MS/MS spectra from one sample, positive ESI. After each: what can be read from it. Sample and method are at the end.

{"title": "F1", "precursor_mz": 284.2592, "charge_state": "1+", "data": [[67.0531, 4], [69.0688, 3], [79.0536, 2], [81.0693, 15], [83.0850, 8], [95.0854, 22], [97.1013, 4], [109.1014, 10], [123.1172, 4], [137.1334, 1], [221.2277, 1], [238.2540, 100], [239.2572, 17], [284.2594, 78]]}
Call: Likely formula C17H33NO2 ([M+H]+, ion C17H34NO2+). It comes off at 625 s.
Possible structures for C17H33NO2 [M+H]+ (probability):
  CCCCCCCCCCCC1CCCC(C(=O)O)N1 (in silico): 9%
  CCCCCCC=CCCCCCCCC(N)C(=O)O (in silico): 8%
  5-dodecylpyrrolidine-2-carboxylic acid, CCCCCCCCCCCCC1CCC(C(=O)O)N1: 8%
  something else: 75%
Annotated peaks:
  284.2594 precursor
  238.2540 C16H32N+ (CH2O2 lost)
  109.1014 C8H13+
  95.0854 C7H11+
  83.0850 C6H11+
  81.0693 C6H9+
  67.0531 C5H7+

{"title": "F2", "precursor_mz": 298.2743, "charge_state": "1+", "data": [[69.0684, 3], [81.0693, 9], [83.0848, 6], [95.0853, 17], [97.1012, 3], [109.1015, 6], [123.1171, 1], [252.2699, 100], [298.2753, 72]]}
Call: Likely formula C18H35NO2 ([M+H]+, ion C18H36NO2+). It comes off at 664 s.
Possible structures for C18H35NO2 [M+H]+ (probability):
  2-aminooctadec-9-enoic acid, CCCCCCCCC=CCCCCCCC(N)C(=O)O: 41%
  6-dodecylpiperidine-2-carboxylic acid, CCCCCCCCCCCCC1CCCC(C(=O)O)N1: 6%
  something else: 53%
Annotated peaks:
  298.2753 precursor
  252.2699 C17H34N+ (CH2O2 lost)
  109.1015 C8H13+
  95.0853 C7H11+
  83.0848 C6H11+
  81.0693 C6H9+

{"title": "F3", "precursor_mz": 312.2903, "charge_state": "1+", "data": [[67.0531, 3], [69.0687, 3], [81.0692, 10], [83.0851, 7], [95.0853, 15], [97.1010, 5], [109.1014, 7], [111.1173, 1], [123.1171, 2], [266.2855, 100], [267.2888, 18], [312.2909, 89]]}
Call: Likely formula C19H37NO2 ([M+H]+, ion C19H38NO2+). It comes off at 705 s.
Annotated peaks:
  312.2909 precursor
  266.2855 C18H36N+ (CH2O2 lost)
  109.1014 C8H13+
  97.1010 C7H13+
  95.0853 C7H11+
  83.0851 C6H11+
  81.0692 C6H9+

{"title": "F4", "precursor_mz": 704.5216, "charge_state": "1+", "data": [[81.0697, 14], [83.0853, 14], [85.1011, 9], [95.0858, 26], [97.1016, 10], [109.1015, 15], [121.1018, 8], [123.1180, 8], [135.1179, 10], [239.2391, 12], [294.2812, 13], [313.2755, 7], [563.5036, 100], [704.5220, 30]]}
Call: Fragments are those of a phosphatidylethanolamine. Mass fits PE 33:1, C38H74NO8P, as [M+H]+. It comes off at 888 s.
Annotated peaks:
  704.5220 precursor
  563.5036 C36H67O4+
  294.2812 C19H36NO+
  135.1179 C10H15+
  123.1180 C9H15+
  121.1018 C9H13+
  109.1015 C8H13+
  97.1016 C7H13+
  95.0858 C7H11+
  85.1011 C6H13+
  83.0853 C6H11+
  81.0697 C6H9+

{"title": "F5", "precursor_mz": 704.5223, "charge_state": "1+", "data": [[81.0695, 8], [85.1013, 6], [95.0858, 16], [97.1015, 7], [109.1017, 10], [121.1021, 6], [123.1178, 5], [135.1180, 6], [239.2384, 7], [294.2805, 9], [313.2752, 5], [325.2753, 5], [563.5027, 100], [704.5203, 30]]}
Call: [M+H]+ of PE 33:1, C38H74NO8P (rule-based lipid annotation). Sum composition; the individual chains are not resolved. It comes off at 935 s.
Annotated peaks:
  704.5203 precursor
  563.5027 C36H67O4+
  294.2805 C19H36NO+
  239.2384 C16H31O+
  135.1180 C10H15+
  123.1178 C9H15+
  121.1021 C9H13+
  109.1017 C8H13+
  97.1015 C7H13+
  95.0858 C7H11+
  85.1013 C6H13+
  81.0695 C6H9+

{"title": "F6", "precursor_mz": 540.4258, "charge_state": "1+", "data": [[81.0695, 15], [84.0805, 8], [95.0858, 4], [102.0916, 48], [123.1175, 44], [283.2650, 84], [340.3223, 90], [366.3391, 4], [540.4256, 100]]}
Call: Likely formula C31H57NO6 ([M+H]+, ion C31H58NO6+). It comes off at 838 s.
Possible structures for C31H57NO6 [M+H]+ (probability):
  CCCCCCCCCCCCCCCC(=O)OCCN1C(C)(C)CC(OC(=O)CCC(=O)O)CC1(C)C (in silico): 23%
  something else: 77%
Annotated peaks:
  540.4256 precursor
  366.3391 C23H44NO2+
  340.3223 C21H42NO2+
  283.2650 C18H35O2+
  123.1175 C9H15+
  102.0916 C5H12NO+
  95.0858 C7H11+
  84.0805 C5H10N+
  81.0695 C6H9+

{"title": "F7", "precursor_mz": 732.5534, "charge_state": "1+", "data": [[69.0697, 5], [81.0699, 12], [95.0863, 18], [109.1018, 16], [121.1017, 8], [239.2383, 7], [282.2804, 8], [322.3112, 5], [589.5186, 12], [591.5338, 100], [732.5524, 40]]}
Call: [M+H]+ of PE 35:1, C40H78NO8P (rule-based lipid annotation). Sum composition; the individual chains are not resolved. It comes off at 955 s.
Annotated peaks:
  732.5524 precursor
  591.5338 C38H71O4+
  589.5186 C38H69O4+
  322.3112 C21H40NO+
  282.2804 C18H36NO+
  239.2383 C16H31O+
  121.1017 C9H13+
  109.1018 C8H13+
  95.0863 C7H11+
  81.0699 C6H9+
  69.0697 C5H9+

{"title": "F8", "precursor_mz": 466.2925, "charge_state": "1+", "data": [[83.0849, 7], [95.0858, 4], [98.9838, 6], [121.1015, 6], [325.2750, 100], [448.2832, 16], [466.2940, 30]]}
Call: Lipid: LPE 17:1 (C22H44NO7P, [M+H]+). It comes off at 690 s.
Annotated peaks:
  466.2940 precursor
  448.2832 C22H43NO6P+ (H2O lost)
  325.2750 C20H37O3+
  121.1015 C9H13+
  98.9838 H4O4P+
  95.0858 C7H11+
  83.0849 C6H11+

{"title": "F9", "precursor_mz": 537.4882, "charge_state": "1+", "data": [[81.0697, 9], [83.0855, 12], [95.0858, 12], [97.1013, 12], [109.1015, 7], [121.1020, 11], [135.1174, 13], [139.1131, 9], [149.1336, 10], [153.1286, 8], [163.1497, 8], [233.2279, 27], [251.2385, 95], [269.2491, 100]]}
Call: Tentative composition C34H65O4+. It comes off at 937 s.
Annotated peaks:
  269.2491 C17H33O2+
  251.2385 C17H31O+
  233.2279 C17H29+
  153.1286 C10H17O+
  149.1336 C11H17+
  139.1131 C9H15O+
  135.1174 C10H15+
  121.1020 C9H13+
  109.1015 C8H13+
  97.1013 C7H13+
  95.0858 C7H11+
  83.0855 C6H11+
  81.0697 C6H9+

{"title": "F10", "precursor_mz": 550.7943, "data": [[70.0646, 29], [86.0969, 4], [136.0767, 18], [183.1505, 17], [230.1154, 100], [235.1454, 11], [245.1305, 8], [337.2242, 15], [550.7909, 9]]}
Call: Unassigned. It comes off at 373 s.

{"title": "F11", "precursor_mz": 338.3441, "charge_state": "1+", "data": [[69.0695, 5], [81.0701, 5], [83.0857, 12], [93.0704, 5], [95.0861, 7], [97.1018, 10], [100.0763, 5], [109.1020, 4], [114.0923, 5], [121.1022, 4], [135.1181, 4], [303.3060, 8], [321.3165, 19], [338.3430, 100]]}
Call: Lipid FA 22:1 amide (C22H43NO, [M+H]+), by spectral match. It comes off at 1074 s.
Annotated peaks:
  338.3430 precursor
  321.3165 C22H41O+ (NH3 lost)
  303.3060 C22H39+ (H2O + NH3 lost)
  135.1181 C10H15+
  121.1022 C9H13+
  114.0923 C6H12NO+
  109.1020 C8H13+
  100.0763 C5H10NO+
  97.1018 C7H13+
  95.0861 C7H11+
  93.0704 C7H9+
  83.0857 C6H11+
  81.0701 C6H9+
  69.0695 C5H9+

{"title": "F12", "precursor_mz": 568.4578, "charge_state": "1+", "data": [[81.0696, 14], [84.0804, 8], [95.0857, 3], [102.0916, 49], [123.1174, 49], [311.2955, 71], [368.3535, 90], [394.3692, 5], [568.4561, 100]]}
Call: Likely formula C33H61NO6 ([M+H]+, ion C33H62NO6+). Class: Fatty Acyls. It comes off at 923 s.
Possible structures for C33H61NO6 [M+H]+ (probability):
  CCCCCCCCCCCCCCCCCC(=O)OCCN1C(C)(C)CC(OC(=O)CCC(=O)O)CC1(C)C (in silico): 22%
  something else: 78%
Annotated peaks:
  568.4561 precursor
  394.3692 C25H48NO2+
  368.3535 C23H46NO2+
  311.2955 C20H39O2+
  123.1174 C9H15+
  102.0916 C5H12NO+
  84.0804 C5H10N+
  81.0696 C6H9+

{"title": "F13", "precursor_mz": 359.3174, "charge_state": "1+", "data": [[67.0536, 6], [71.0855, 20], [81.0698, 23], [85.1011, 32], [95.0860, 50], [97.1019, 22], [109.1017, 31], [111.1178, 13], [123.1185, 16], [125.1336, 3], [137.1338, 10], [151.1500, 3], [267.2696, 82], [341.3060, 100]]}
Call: [M+H]+ of C21H42O4. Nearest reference: MG 18:0; the fit is partial. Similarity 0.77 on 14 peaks. It comes off at 981 s.
Annotated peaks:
  341.3060 C21H41O3+ (H2O lost)
  267.2696 C18H35O+ (C3H8O3 lost)
  137.1338 C10H17+
  125.1336 C9H17+
  111.1178 C8H15+
  109.1017 C8H13+
  97.1019 C7H13+
  95.0860 C7H11+
  85.1011 C6H13+
  81.0698 C6H9+
  71.0855 C5H11+
  67.0536 C5H7+

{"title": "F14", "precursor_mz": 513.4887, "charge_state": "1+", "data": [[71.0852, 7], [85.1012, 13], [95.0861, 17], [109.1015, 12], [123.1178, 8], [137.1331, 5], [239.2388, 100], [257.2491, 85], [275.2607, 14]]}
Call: Ion formula C32H65O4+; adduct and structure open. It comes off at 955 s.
Annotated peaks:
  257.2491 C16H33O2+
  239.2388 C16H31O+
  137.1331 C10H17+
  123.1178 C9H15+
  109.1015 C8H13+
  95.0861 C7H11+
  85.1012 C6H13+
  71.0852 C5H11+

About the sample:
Species: Burkholderia cenocepacia
Instrument: impact II
Sample: time: 48 h; medium: LB; strain: J21315; extract: ethyl acetate; treatment: untreated control
Title: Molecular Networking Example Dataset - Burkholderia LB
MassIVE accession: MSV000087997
